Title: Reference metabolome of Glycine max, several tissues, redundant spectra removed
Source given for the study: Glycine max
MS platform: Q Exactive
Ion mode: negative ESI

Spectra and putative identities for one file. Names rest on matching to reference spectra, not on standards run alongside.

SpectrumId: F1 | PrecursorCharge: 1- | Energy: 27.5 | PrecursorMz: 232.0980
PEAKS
59.0139 | 4% [C2H3O2-]; 68.0141 | 3%; 81.0219 | 21% [C4H3NO-•]; 91.0552 | 3%;
96.0091 | 100% [C4H2NO2-]; 118.0662 | 5% [C8H8N-]; 145.0662 | 2%; 172.0768 | 13% [C11H10NO-];
204.1037 | 2%; 232.0978 | 5% [precursor]
ID: Composition C13H14NO3-; not identified further. Estimated probability 0.98.

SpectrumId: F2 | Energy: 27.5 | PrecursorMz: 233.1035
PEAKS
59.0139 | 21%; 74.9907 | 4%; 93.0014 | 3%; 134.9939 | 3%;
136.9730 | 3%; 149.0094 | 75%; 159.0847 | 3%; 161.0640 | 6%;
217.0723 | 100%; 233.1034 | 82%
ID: Unassigned.

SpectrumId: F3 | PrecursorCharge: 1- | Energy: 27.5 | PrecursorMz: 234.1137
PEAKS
59.0138 | 14% [C2H3O2-]; 71.0135 | 2%; 190.1237 | 93% [C12H16NO-]; 229.8162 | 2%;
234.1136 | 100% [precursor]
ID: C13H16NO3-; most likely C13H17NO3 as [M-H]-. No structure assigned. Estimated probability 0.92.
Chance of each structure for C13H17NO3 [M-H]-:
  4-(pentylcarbamoyl)benzoic acid, CCCCCNC(=O)c1ccc(C(=O)O)cc1, p=0.06
  2-benzamido-3-methylpentanoic acid, CCC(C)C(NC(=O)c1ccccc1)C(=O)O, p=0.04
  none of these, p=0.90

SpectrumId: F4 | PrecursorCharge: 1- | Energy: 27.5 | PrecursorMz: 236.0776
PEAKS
59.0139 | 7% [C2H3O2-]; 72.0456 | 7% [C3H6NO-]; 74.0248 | 100% [C2H4NO2-]; 87.0089 | 6% [C3H3O3-];
88.0406 | 7% [C3H6NO2-]; 98.0248 | 12% [C4H4NO2-]; 116.0354 | 80% [C4H6NO3-]; 140.0356 | 7% [C6H6NO3-];
146.0458 | 10% [C5H8NO4-]; 236.0777 | 16% [precursor]
ID: C8H14NO7-; most likely C8H15NO7 as [M-H]-. No structure assigned. Class: Carboxylic acids and derivatives. Estimated probability 0.98.
Chance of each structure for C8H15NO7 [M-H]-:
  N-acetyl-glucosaminic acid, CC(=O)NC(C(=O)O)C(O)C(O)C(O)CO, p=0.37
  NC(C(=O)O)C1OC(CO)C(O)C(O)C1O, p=0.07
  O=C(O)CNC1OC(CO)C(O)C(O)C1O, p=0.07
  none of these, p=0.49

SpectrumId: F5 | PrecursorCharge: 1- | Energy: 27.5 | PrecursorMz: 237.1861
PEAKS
59.0139 | 33% [C2H3O2-]; 61.9884 | 7%; 71.0138 | 2% [C3H3O2-]; 75.0086 | 5%;
116.9293 | 1%; 121.0295 | 5%; 129.0196 | 1%; 134.1487 | 1%;
209.9467 | 1%; 237.1862 | 100% [precursor]
ID: Composition C15H25O2-; not identified further. Estimated probability 0.99.

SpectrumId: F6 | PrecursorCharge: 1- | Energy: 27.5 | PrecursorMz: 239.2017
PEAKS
58.0327 | 1%; 59.0139 | 14% [C2H3O2-]; 71.0137 | 2% [C3H3O2-]; 89.0244 | 3%;
126.1636 | 1%; 179.0556 | 2%; 195.1377 | 1%; 223.0285 | 1%;
239.2019 | 100% [precursor]
ID: C15H27O2-; most likely C15H28O2 as [M-H]-. No structure assigned. Estimated probability 0.96.

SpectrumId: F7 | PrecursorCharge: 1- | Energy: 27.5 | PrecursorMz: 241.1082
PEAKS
57.0346 | 6% [C3H5O-]; 59.0139 | 100% [C2H3O2-]; 67.0552 | 1%; 99.0453 | 3%;
119.0866 | 5% [C9H11-]; 137.0971 | 11% [C9H13O-]; 179.1076 | 3%; 181.0868 | 19% [C10H13O3-];
197.1184 | 37% [C11H17O3-]; 241.1084 | 17% [precursor]
ID: Composition C12H17O5-; not identified further. Estimated probability 1.00.

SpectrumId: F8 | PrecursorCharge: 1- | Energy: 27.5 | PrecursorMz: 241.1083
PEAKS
59.0139 | 10% [C2H3O2-]; 97.0656 | 1%; 151.1129 | 1%; 153.1281 | 3%;
179.1077 | 9% [C11H15O2-]; 195.1032 | 5% [C11H15O3-]; 197.1184 | 100% [C11H17O3-]; 198.1217 | 1%;
241.1084 | 27% [precursor]
ID: Composition C12H17O5-; not identified further. Estimated probability 1.00.

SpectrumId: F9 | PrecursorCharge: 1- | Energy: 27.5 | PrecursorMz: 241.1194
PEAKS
58.0297 | 4% [C2H4NO-]; 70.0297 | 5% [C3H4NO-]; 82.0298 | 40% [C4H4NO-]; 84.0455 | 4% [C4H6NO-];
112.0404 | 12% [C5H6NO2-]; 127.0516 | 4%; 130.0871 | 8% [C6H12NO2-]; 141.1034 | 30% [C7H13N2O-];
197.1301 | 94% [C10H17N2O2-]; 241.1197 | 100% [precursor]
ID: C11H17N2O4-; most likely C11H18N2O4 as [M-H]-. No structure assigned. Class: Carboxylic acids and derivatives. Estimated probability 0.99.
Chance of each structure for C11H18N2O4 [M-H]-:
  Pyroglutamylleucine, CC(C)CC(NC(=O)C1CCC(=O)N1)C(=O)O, p=0.41
  PyroglutamylIsoleucine, CCC(C)C(NC(=O)C1CCC(=O)N1)C(=O)O, p=0.28
  2-[(5-oxopyrrolidine-2-carbonyl)amino]hexanoic acid, CCCCC(NC(=O)C1CCC(=O)N1)C(=O)O, p=0.05
  none of these, p=0.26

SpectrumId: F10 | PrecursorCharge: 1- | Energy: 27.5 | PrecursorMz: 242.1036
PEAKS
59.0139 | 5% [C2H3O2-]; 61.9883 | 3%; 71.0138 | 8% [C3H3O2-]; 88.0404 | 100% [C3H6NO2-];
114.0198 | 5% [C4H4NO3-]; 115.0037 | 14% [C4H3O4-]; 127.0768 | 6% [C7H11O2-]; 132.0303 | 50% [C4H6NO4-];
198.1135 | 3%; 242.1036 | 23% [precursor]
ID: C11H16NO5-; most likely C11H17NO5 as [M-H]-. No structure assigned. Class: Carboxylic acids and derivatives. Estimated probability 0.99.
Chance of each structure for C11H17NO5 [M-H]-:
  CCCC=CCC(=O)NC(CC(=O)O)C(=O)O (in silico), p=0.15
  none of these, p=0.85

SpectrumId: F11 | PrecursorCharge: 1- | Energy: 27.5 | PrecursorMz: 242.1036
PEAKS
61.9883 | 6%; 81.0220 | 100% [C4H3NO-•]; 96.0091 | 43% [C4H2NO2-]; 109.0169 | 11% [C5H3NO2-•];
138.0925 | 97% [C8H12NO-]; 166.0873 | 62% [C9H12NO2-]; 170.1188 | 10% [C9H16NO2-]; 184.0981 | 41% [C9H14NO3-];
198.1138 | 53% [C10H16NO3-]; 225.1137 | 6%
ID: C11H16NO5-; most likely C11H17NO5 as [M-H]-. No structure assigned. Class: Carboxylic acids and derivatives. Estimated probability 0.99.
Chance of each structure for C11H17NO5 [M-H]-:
  CCC(C)C(NC(=O)C=CC(=O)OC)C(=O)O (in silico), p=0.18
  COC(=O)C=CC(=O)NC(CC(C)C)C(=O)O, p=0.08
  COC(=O)C(CC(C)C)NC(=O)C=CC(=O)O, p=0.06
  COC(=O)C1CC(=O)C(C(C)(C)C)N1C(=O)O, p=0.04
  none of these, p=0.64

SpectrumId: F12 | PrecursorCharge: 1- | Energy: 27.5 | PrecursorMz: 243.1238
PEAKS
57.0345 | 4%; 59.0139 | 100% [C2H3O2-]; 139.1129 | 57% [C9H15O-]; 181.1236 | 32% [C11H17O2-];
183.1027 | 63% [C10H15O3-]; 199.1339 | 18% [C11H19O3-]; 201.1130 | 3%; 207.1030 | 8% [C12H15O3-];
225.1137 | 36% [C12H17O4-]; 243.1239 | 98% [precursor]
ID: Composition C12H19O5-; not identified further. Estimated probability 1.00.

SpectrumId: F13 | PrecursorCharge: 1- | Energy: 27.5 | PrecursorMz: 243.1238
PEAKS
59.0138 | 4% [C2H3O2- acetate or sugar cross-ring ion]; 71.0502 | 4% [C4H7O-]; 99.0087 | 12% [C4H3O3- (piece *C(=O)CCC(=O)O)]; 125.0969 | 5% [C8H13O-];
163.1128 | 6% [C11H15O-]; 181.1235 | 20% [C11H17O2-]; 199.1342 | 27% [C11H19O3-]; 207.1026 | 35% [C12H15O3-];
225.1134 | 52% [C12H17O4-]; 243.1238 | 100% [precursor]
ID: 4-Oxododecanedioic acid, C12H20O5, [M-H]-, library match (level 2). SMILES O=C(O)CCCCCCCC(=O)CCC(=O)O Stereochemistry is not determined. Belongs to Organic acids and derivatives > Keto acids and derivatives.

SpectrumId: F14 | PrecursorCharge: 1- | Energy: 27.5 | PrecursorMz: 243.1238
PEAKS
73.0294 | 5%; 97.0295 | 7% [C5H5O2-]; 99.0088 | 19% [C4H3O3- (piece *C(=O)CCC(=O)O)]; 125.0973 | 10% [C8H13O-];
163.1127 | 13% [C11H15O-]; 181.1235 | 29% [C11H17O2-]; 199.1342 | 27% [C11H19O3-]; 207.1028 | 64% [C12H15O3-];
225.1135 | 88% [C12H17O4-]; 243.1239 | 100% [precursor]
ID: [M-H]- of 4-Oxododecanedioic acid (C12H20O5); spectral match. O=C(O)CCCCCCCC(=O)CCC(=O)O Lipid shorthand: FA 12:2;O3. Class: Organic acids and derivatives > Keto acids and derivatives.

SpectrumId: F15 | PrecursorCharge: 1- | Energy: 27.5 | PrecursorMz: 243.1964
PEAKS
59.0139 | 100% [C2H3O2-]; 61.9883 | 1%; 243.1967 | 42% [precursor]
ID: Composition C14H27O3-; not identified further. Estimated probability 1.00.

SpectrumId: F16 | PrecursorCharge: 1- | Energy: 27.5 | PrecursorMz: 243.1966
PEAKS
57.0346 | 3% [C3H5O-]; 59.0138 | 4% [C2H3O2-]; 61.9884 | 6%; 71.0502 | 15% [C4H7O-];
155.1442 | 15% [C10H19O-]; 169.1597 | 15% [C11H21O-]; 197.1912 | 33% [C13H25O-]; 225.1859 | 3% [C14H25O2-];
241.1811 | 4%; 243.1967 | 100% [precursor]
ID: Composition C14H27O3-; not identified further. Class: Fatty Acyls. Estimated probability 1.00.

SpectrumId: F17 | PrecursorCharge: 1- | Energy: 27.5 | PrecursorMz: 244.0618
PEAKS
59.0138 | 5% [C2H3O2-]; 61.9883 | 12%; 81.0220 | 24% [C4H3NO-•]; 81.9639 | 1%;
92.1171 | 2%; 96.0092 | 2%; 109.0170 | 100% [C5H3NO2-•]; 117.0348 | 5% [C8H5O-];
201.0554 | 1%; 244.0614 | 4% [precursor]
ID: Tentative composition C13H10NO4-. Estimated probability 0.81.

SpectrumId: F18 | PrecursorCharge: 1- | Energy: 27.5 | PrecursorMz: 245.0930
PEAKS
58.0298 | 31% [C2H4NO-]; 59.0139 | 40%; 70.0297 | 12% [C3H4NO-]; 74.0247 | 100% [C2H4NO2- glycinate];
98.0248 | 27% [C4H4NO2-]; 116.0355 | 24% [C4H6NO3- (piece *C(NC(C)=O)C(=O)O)]; 116.0506 | 35% [C8H6N- (piece *c1c[nH]c2ccccc12)]; 181.0869 | 11%;
203.0830 | 90% [C11H11N2O2-]; 245.0930 | 73% [precursor]
ID: Neutral formula C13H14N2O3 ([M-H]-); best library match N-Acetyltryptophan, SMILES CC(=O)NC(Cc1c[nH]c2ccccc12)C(=O)O. No standard was run, so an isomer is possible. (Carboxylic acids and derivatives)

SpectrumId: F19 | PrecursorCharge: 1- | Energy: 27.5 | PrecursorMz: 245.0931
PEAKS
58.0299 | 29% [C2H4NO-]; 70.0298 | 16% [C3H4NO-]; 74.0247 | 100% [C2H4NO2- glycinate]; 98.0247 | 28% [C4H4NO2-];
116.0353 | 22% [C4H6NO3- (piece *C(NC(C)=O)C(=O)O)]; 116.0504 | 41% [C8H6N- (piece *c1c[nH]c2ccccc12)]; 142.0663 | 9% [C10H8N-]; 201.1041 | 10%;
203.0829 | 72% [C11H11N2O2-]; 245.0932 | 65% [precursor]
ID: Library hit: N-Acetyltryptophan; C13H14N2O3; [M-H]-; CC(=O)NC(Cc1c[nH]c2ccccc12)C(=O)O. A positional isomer or stereoisomer could give the same spectrum. (Organic acids and derivatives > Carboxylic acids and derivatives)

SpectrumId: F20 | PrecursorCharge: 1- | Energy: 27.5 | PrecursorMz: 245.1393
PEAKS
59.0138 | 37% [C2H3O2-]; 116.0504 | 2%; 165.1280 | 1%; 173.0718 | 10%;
183.1389 | 24% [C11H19O2-]; 185.1183 | 100% [C10H17O3-]; 186.1226 | 1%; 227.1290 | 8% [C12H19O4-];
245.1394 | 48% [precursor]
ID: Composition C12H21O5-; not identified further. Class: Hydroxy acids and derivatives. Estimated probability 1.00.
